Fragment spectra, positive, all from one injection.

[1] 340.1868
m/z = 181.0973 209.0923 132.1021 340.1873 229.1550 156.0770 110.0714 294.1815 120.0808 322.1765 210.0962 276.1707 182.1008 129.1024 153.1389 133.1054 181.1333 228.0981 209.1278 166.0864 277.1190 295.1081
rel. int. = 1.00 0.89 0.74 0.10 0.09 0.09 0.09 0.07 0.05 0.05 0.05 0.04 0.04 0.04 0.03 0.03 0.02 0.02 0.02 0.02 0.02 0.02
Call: C16H26N3O5+; most likely C16H25N3O5 as [M+H]+. No structure assigned. RT 142 s.
Candidates for C16H25N3O5 [M+H]+, with the chance of each: CCC(C)C(NC(=O)C1CCCN1C(=O)C1CCC(=O)N1)C(=O)O (in silico), p=7%; CC(C)CC(NC(=O)C1CCCN1C(=O)C1CCC(=O)N1)C(=O)O (in silico), p=4%; something else, p=89%
Annotated peaks: 110.0714 C5H8N3+; 132.1021 C6H14NO2+; 156.0770 C6H10N3O2+; 181.0973 C9H13N2O2+; 209.0923 C10H13N2O3+; 229.1550 C11H21N2O3+; 276.1707 C15H22N3O2+ (CH2O2 + H2O lost); 294.1815 C15H24N3O3+ (CH2O2 lost); 322.1765 C16H24N3O4+ (H2O lost); 340.1873 C16H26N3O5+ precursor

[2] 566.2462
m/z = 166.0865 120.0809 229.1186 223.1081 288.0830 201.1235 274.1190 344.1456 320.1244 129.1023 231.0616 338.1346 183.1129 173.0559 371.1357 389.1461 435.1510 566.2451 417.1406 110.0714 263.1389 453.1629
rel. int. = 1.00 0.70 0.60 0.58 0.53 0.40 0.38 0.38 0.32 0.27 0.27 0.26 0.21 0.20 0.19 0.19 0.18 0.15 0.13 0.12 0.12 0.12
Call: C25H36N5O10+; most likely C25H35N5O10 as [M+H]+. No structure assigned. Class: Polypeptides. RT 145 s.
Annotated peaks: 110.0714 C5H8N3+; 129.1023 C6H13N2O+; 166.0865 C9H12NO2+; 173.0559 C6H9N2O4+; 183.1129 C9H15N2O2+; 201.1235 C9H17N2O3+; 223.1081 C11H15N2O3+; 229.1186 C10H17N2O4+; 231.0616 C8H11N2O6+; 263.1389 C14H19N2O3+; 274.1190 C14H16N3O3+; 288.0830 C10H14N3O7+; 320.1244 C15H18N3O5+; 338.1346 C15H20N3O6+; 344.1456 C14H22N3O7+; 417.1406 C19H21N4O7+; 435.1510 C19H23N4O8+; 453.1629 C19H25N4O9+; 566.2451 C25H36N5O10+ precursor

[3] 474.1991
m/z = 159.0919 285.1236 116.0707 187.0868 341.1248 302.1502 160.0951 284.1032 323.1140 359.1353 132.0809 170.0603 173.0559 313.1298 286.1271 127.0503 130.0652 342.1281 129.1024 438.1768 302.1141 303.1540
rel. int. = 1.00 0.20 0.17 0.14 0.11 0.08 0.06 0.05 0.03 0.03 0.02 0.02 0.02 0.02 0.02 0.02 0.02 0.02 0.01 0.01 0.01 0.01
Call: C22H28N5O7+; most likely C22H27N5O7 as [M+H]+. No structure assigned. Class: Carboxylic acids and derivatives. RT 151 s.
Candidates for C22H27N5O7 [M+H]+, with the chance of each: NCC(=O)NC(CC(=O)O)C(=O)NC(Cc1c[nH]c2ccccc12)C(=O)N1CCCC1C(=O)O (in silico), p=22%; something else, p=78%
Annotated peaks: 116.0707 C5H10NO2+; 159.0919 C10H11N2+; 187.0868 C11H11N2O+; 284.1032 C15H14N3O3+; 285.1236 C16H17N2O3+; 302.1502 C16H20N3O3+; 341.1248 C17H17N4O4+

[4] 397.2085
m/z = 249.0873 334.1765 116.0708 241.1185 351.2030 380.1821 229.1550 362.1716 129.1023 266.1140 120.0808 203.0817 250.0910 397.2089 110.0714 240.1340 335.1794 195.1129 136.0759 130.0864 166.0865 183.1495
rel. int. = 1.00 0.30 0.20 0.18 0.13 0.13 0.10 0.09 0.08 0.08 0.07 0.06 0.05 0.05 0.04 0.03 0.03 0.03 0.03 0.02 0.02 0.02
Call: The ion is C18H29N4O6+. RT 154 s.
Annotated peaks: 110.0714 C5H8N3+; 116.0708 C5H10NO2+; 129.1023 C6H13N2O+; 203.0817 C11H11N2O2+; 229.1550 C11H21N2O3+; 241.1185 C11H17N2O4+; 249.0873 C12H13N2O4+; 266.1140 C12H16N3O4+; 334.1765 C17H24N3O4+ (CH5NO2 lost); 351.2030 C17H27N4O4+ (CH2O2 lost); 362.1716 C18H24N3O5+ (H2O + NH3 lost); 380.1821 C18H26N3O6+ (NH3 lost); 397.2089 C18H29N4O6+ precursor

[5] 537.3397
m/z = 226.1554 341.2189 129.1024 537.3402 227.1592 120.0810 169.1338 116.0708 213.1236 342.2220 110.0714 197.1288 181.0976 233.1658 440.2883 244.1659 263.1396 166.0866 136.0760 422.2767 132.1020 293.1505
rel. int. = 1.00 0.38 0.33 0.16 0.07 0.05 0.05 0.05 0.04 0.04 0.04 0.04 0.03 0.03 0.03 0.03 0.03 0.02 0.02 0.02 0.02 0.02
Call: C26H45N6O6+; most likely C26H44N6O6 as [M+H]+. No structure assigned. Class: Polypeptides. RT 157 s.
Candidates for C26H44N6O6 [M+H]+, with the chance of each: CC(C)C(NC(=O)C1CCCN1)C(=O)N1CCCC1C(=O)NC(CCCCN)C(=O)N1CCCC1C(=O)O (in silico), p=17%; something else, p=83%
Annotated peaks: 116.0708 C5H10NO2+; 129.1024 C6H13N2O+; 169.1338 C9H17N2O+; 213.1236 C10H17N2O3+; 226.1554 C11H20N3O2+; 341.2189 C16H29N4O4+; 537.3402 C26H45N6O6+ precursor

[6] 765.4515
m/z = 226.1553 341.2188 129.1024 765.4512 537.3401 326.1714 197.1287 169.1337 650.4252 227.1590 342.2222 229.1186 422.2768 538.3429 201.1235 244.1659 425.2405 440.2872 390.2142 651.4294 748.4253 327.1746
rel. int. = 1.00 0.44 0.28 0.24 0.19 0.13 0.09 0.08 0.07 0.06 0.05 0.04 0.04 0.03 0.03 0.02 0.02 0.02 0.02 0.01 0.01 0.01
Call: C36H61N8O10+; most likely C36H60N8O10 as [M+H]+. No structure assigned. Class: Carboxylic acids and derivatives. RT 160 s.
Annotated peaks: 129.1024 C6H13N2O+; 169.1337 C9H17N2O+; 197.1287 C10H17N2O2+; 226.1553 C11H20N3O2+; 650.4252 C32H56N7O7+; 765.4512 C36H61N8O10+ precursor

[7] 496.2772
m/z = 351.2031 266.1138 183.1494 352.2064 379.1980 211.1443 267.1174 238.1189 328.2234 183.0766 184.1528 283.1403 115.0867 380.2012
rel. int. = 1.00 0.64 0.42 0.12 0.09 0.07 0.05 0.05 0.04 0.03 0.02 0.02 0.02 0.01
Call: C23H38N5O7+; most likely C23H37N5O7 as [M+H]+. No structure assigned. Class: Polypeptides. RT 169 s.
Candidates for C23H37N5O7 [M+H]+, with the chance of each: CCC(C)C(NC(=O)C1CCCN1C(=O)CNC(=O)C1CCC(=O)N1)C(=O)NC(C(=O)O)C(C)C (in silico), p=15%; CC(C)CC(NC(=O)C1CCCN1C(=O)CNC(=O)C1CCC(=O)N1)C(=O)NC(C(=O)O)C(C)C (in silico), p=4%; something else, p=81%
Annotated peaks: 183.1494 C10H19N2O+; 211.1443 C11H19N2O2+; 238.1189 C11H16N3O3+; 266.1138 C12H16N3O4+; 351.2031 C17H27N4O4+; 379.1980 C18H27N4O5+

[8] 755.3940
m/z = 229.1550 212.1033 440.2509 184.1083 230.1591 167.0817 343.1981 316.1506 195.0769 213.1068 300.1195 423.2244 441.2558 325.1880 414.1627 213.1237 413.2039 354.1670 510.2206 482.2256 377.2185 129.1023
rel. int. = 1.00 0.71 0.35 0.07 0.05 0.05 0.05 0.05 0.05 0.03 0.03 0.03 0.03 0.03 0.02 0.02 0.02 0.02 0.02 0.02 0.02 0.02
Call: C33H55N8O12+; most likely C33H54N8O12 as [M+H]+. No structure assigned. RT 173 s.
Annotated peaks: 167.0817 C8H11N2O2+; 184.1083 C8H14N3O2+; 195.0769 C9H11N2O3+; 212.1033 C9H14N3O3+; 229.1550 C11H21N2O3+

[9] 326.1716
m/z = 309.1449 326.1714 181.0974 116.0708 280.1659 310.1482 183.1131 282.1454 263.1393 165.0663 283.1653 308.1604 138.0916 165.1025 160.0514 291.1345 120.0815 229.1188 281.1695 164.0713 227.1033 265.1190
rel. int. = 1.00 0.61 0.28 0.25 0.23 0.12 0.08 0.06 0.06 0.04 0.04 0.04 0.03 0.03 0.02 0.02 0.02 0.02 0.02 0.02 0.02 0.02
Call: C15H24N3O5+; most likely C15H23N3O5 as [M+H]+. No structure assigned. RT 173 s.
Annotated peaks: 116.0708 C5H10NO2+; 181.0974 C9H13N2O2+; 183.1131 C9H15N2O2+; 263.1393 C14H19N2O3+ (CH5NO2 lost); 280.1659 C14H22N3O3+ (CH2O2 lost); 282.1454 C13H20N3O4+ (C2H4O lost); 309.1449 C15H21N2O5+ (NH3 lost); 326.1714 C15H24N3O5+ precursor

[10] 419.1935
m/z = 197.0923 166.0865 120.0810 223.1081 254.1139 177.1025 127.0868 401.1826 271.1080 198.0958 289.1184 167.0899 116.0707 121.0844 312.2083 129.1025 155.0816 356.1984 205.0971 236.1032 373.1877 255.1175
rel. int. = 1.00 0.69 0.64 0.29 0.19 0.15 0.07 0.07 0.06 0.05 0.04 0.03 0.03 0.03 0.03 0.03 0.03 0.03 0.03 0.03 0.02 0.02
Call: C20H27N4O6+; most likely C20H26N4O6 as [M+H]+. No structure assigned. RT 178 s.
Annotated peaks: 127.0868 C6H11N2O+; 166.0865 C9H12NO2+; 177.1025 C10H13N2O+; 197.0923 C9H13N2O3+; 223.1081 C11H15N2O3+; 254.1139 C11H16N3O4+; 271.1080 C15H15N2O3+; 401.1826 C20H25N4O5+ (H2O lost)

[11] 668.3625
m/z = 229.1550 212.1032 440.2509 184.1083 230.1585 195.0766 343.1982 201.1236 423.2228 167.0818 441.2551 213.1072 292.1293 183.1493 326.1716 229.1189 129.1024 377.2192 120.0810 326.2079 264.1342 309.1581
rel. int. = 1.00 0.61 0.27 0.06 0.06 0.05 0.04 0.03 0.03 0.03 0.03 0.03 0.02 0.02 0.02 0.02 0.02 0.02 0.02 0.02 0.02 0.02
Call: C30H50N7O10+; most likely C30H49N7O10 as [M+H]+. No structure assigned. Class: Peptidomimetics. RT 180 s.
Annotated peaks: 184.1083 C8H14N3O2+; 195.0766 C9H11N2O3+; 212.1032 C9H14N3O3+; 229.1550 C11H21N2O3+

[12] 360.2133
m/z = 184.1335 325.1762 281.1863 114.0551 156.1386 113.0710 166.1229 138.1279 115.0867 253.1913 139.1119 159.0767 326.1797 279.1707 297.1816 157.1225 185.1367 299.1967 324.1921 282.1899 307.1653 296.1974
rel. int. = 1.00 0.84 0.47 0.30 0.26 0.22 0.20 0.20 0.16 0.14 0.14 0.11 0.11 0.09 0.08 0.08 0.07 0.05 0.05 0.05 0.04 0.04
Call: C16H30N3O6+; most likely C16H29N3O6 as [M+H]+. No structure assigned. Class: Carboxylic acids and derivatives. RT 180 s.
Candidates for C16H29N3O6 [M+H]+, with the chance of each: NC(=O)NCCCC(NC(=O)CCCCCCCCC(=O)O)C(=O)O (in silico), p=24%; something else, p=76%
Annotated peaks: 113.0710 C5H9N2O+; 114.0551 C5H8NO2+; 115.0867 C5H11N2O+; 138.1279 C9H16N+; 139.1119 C9H15O+; 156.1386 C9H18NO+; 157.1225 C9H17O2+; 159.0767 C6H11N2O3+; 166.1229 C10H16NO+; 184.1335 C10H18NO2+; 253.1913 C14H25N2O2+; 279.1707 C15H23N2O3+ (CH7NO3 lost); 281.1863 C15H25N2O3+ (CH5NO3 lost); 296.1974 C15H26N3O3+ (CH2O2 + H2O lost); 297.1816 C15H25N2O4+ (CH5NO2 lost); 299.1967 C15H27N2O4+ (CH3NO2 lost); 307.1653 C16H23N2O4+ (2 H2O + NH3 lost); 324.1921 C16H26N3O4+ (2 H2O lost); 325.1762 C16H25N2O5+ (H2O + NH3 lost)

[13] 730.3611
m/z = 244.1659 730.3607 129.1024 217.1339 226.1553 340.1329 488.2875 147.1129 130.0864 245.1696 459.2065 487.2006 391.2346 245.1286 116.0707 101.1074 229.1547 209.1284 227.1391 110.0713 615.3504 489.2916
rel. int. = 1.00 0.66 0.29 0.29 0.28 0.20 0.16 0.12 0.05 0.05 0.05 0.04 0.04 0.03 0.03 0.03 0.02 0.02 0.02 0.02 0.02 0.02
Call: C35H52N7O8S+; most likely C35H51N7O8S as [M+H]+. No structure assigned. RT 183 s.
Candidates for C35H51N7O8S [M+H]+, with the chance of each: CSCCC(NC(=O)C1CCC(=O)N1)C(=O)N1CCCC1C(=O)NC(Cc1ccccc1)C(=O)N1CCCC1C(=O)NC(CCCCN)C(=O)O (in silico), p=23%; something else, p=77%
Annotated peaks: 129.1024 C6H13N2O+; 130.0864 C6H12NO2+; 147.1129 C6H15N2O2+; 217.1339 C13H17N2O+; 226.1553 C11H20N3O2+; 244.1659 C11H22N3O3+; 487.2006 C24H31N4O5S+; 730.3607 C35H52N7O8S+ precursor

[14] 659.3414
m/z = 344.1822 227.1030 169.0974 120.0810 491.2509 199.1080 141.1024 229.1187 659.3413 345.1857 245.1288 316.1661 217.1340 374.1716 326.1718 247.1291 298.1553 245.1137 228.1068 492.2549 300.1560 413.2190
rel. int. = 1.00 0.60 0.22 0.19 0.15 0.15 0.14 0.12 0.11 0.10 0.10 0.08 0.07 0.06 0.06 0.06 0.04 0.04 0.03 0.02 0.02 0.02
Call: C32H47N6O9+; most likely C32H46N6O9 as [M+H]+. No structure assigned. Class: Carboxylic acids and derivatives. RT 189 s.
Candidates for C32H46N6O9 [M+H]+, with the chance of each: CC(N)C(=O)N1CCCC1C(=O)NC(Cc1ccccc1)C(=O)N1CCCC1C(=O)NC(CCC(=O)O)C(=O)NC(C(=O)O)C(C)C (in silico), p=23%; something else, p=77%
Annotated peaks: 141.1024 C7H13N2O+; 169.0974 C8H13N2O2+; 199.1080 C9H15N2O3+; 217.1340 C13H17N2O+; 245.1288 C14H17N2O2+; 298.1553 C17H20N3O2+; 316.1661 C17H22N3O3+; 326.1718 C15H24N3O5+; 344.1822 C15H26N3O6+; 374.1716 C19H24N3O5+; 491.2509 C24H35N4O7+; 659.3413 C32H47N6O9+ precursor

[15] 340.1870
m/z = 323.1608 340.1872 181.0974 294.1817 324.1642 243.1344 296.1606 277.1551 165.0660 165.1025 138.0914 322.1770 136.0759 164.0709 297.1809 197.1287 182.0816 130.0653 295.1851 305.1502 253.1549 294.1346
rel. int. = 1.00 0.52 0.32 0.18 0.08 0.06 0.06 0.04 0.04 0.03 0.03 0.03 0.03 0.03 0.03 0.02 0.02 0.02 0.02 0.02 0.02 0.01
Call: C16H26N3O5+; most likely C16H25N3O5 as [M+H]+. No structure assigned. RT 215 s.
Annotated peaks: 181.0974 C9H13N2O2+; 243.1344 C11H19N2O4+ (C5H7NO lost); 294.1817 C15H24N3O3+ (CH2O2 lost); 296.1606 C14H22N3O4+ (C2H4O lost); 323.1608 C16H23N2O5+ (NH3 lost); 340.1872 C16H26N3O5+ precursor

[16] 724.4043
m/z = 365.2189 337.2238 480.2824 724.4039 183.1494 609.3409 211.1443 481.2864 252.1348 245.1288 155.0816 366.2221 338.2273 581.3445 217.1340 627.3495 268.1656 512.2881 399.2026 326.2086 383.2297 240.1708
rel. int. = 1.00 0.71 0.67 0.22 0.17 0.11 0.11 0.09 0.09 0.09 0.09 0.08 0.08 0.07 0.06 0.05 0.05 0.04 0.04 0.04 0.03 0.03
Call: C37H54N7O8+; most likely C37H53N7O8 as [M+H]+. No structure assigned. Class: Polypeptides. RT 216 s.
Candidates for C37H53N7O8 [M+H]+, with the chance of each: CCC(C)C(NC(=O)C1CCCN1C(=O)CNC(=O)C1CCCN1C(=O)C(Cc1ccccc1)NC(=O)C1CCCN1)C(=O)N1CCCC1C(=O)O (in silico), p=15%; CC(C)CC(NC(=O)C1CCCN1C(=O)CNC(=O)C1CCCN1C(=O)C(Cc1ccccc1)NC(=O)C1CCCN1)C(=O)N1CCCC1C(=O)O (in silico), p=3%; something else, p=82%
Annotated peaks: 155.0816 C7H11N2O2+; 183.1494 C10H19N2O+; 211.1443 C11H19N2O2+; 217.1340 C13H17N2O+; 245.1288 C14H17N2O2+; 252.1348 C12H18N3O3+; 268.1656 C13H22N3O3+; 480.2824 C23H38N5O6+; 627.3495 C32H47N6O7+ (C5H7NO lost); 724.4039 C37H54N7O8+ precursor

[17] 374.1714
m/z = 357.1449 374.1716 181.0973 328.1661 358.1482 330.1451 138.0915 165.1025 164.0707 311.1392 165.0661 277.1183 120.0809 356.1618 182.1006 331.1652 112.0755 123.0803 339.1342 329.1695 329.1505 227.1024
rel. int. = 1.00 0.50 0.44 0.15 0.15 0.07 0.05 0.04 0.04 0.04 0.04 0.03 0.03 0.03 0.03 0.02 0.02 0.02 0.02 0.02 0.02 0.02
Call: The ion is C19H24N3O5+. RT 225 s.
Annotated peaks: 138.0915 C8H12NO+; 164.0707 C9H10NO2+; 165.1025 C9H13N2O+; 181.0973 C9H13N2O2+; 328.1661 C18H22N3O3+ (CH2O2 lost); 330.1451 C17H20N3O4+ (C2H4O lost); 357.1449 C19H21N2O5+ (NH3 lost); 374.1716 C19H24N3O5+ precursor

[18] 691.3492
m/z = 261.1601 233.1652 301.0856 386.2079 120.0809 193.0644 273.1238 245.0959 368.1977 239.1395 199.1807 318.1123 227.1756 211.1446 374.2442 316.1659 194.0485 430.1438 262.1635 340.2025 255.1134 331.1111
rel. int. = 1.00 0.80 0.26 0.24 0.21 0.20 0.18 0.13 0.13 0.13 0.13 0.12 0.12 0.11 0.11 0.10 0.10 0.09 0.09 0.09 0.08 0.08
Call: No annotation. RT 254 s.

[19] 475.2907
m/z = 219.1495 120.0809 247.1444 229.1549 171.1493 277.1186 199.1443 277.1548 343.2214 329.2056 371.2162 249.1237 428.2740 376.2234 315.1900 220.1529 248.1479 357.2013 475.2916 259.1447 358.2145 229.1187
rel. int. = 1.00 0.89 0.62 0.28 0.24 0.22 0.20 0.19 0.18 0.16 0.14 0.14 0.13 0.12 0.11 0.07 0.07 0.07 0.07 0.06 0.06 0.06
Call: C25H39N4O5+; most likely C25H38N4O5 as [M+H]+. No structure assigned. RT 270 s.
Annotated peaks: 171.1493 C9H19N2O+; 199.1443 C10H19N2O2+; 219.1495 C13H19N2O+; 229.1187 C10H17N2O4+; 229.1549 C11H21N2O3+; 247.1444 C14H19N2O2+; 249.1237 C13H17N2O3+; 259.1447 C15H19N2O2+; 277.1186 C14H17N2O4+; 277.1548 C15H21N2O3+; 315.1900 C15H27N2O5+; 329.2056 C16H29N2O5+; 343.2214 C17H31N2O5+; 376.2234 C20H30N3O4+ (C5H9NO lost); 475.2916 C25H39N4O5+ precursor

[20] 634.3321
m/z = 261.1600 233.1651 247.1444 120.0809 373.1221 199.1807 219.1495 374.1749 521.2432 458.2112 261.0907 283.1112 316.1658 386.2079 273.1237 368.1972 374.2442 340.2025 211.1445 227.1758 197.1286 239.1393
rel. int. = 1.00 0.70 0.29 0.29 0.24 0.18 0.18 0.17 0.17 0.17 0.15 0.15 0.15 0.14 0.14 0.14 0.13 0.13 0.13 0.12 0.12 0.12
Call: No confident match or formula. RT 270 s.

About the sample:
Sample origin: Streptomyces sp.
Instrument: Q Exactive
Preparation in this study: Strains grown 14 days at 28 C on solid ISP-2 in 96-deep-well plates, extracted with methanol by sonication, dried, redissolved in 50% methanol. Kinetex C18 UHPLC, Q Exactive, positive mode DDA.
Sample metadata: medium: ISP-2 agar; method: C18 reversed phase, positive mode DDA, Q Exactive; extract: methanol; time: 14 days; material: culture extract
Project: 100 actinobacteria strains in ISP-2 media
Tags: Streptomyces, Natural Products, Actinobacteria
